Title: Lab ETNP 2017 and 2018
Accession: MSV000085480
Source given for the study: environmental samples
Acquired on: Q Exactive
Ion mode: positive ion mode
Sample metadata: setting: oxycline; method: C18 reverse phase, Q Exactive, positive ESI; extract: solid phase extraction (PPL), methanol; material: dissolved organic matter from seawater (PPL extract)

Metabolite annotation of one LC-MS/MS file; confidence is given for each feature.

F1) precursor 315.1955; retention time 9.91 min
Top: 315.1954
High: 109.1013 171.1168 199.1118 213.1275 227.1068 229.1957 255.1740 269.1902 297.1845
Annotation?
Fragment formulas: 297.1845 C20H25O2+, 269.1902 C19H25O+, 227.1068 C15H15O2+, 199.1118 C14H15O+. The ion is C20H27O3+.

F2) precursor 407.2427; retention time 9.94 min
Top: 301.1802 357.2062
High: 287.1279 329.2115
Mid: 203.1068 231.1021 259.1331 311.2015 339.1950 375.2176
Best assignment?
C23H35O6+; most likely C23H34O6 as [M+H]+. No structure assigned.

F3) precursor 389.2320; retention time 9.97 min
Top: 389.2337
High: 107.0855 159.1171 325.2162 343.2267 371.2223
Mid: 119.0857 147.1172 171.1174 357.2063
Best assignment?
Fragments: 371.2223 C23H31O4+, 343.2267 C22H31O3+, 325.2162 C22H29O2+. The ion is C23H33O5+.

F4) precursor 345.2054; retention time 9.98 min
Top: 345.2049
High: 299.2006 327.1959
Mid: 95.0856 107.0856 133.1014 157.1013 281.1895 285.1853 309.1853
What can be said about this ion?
Peaks explained: 327.1959 C21H27O3+, 299.2006 C20H27O2+. The ion is C21H29O4+.

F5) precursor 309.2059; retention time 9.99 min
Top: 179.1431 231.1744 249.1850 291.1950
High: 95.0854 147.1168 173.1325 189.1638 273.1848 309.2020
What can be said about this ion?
Peaks explained: 291.1950 C18H27O3+, 249.1850 C16H25O2+, 231.1744 C16H23O+, 179.1431 C12H19O+. The ion is C18H29O4+.
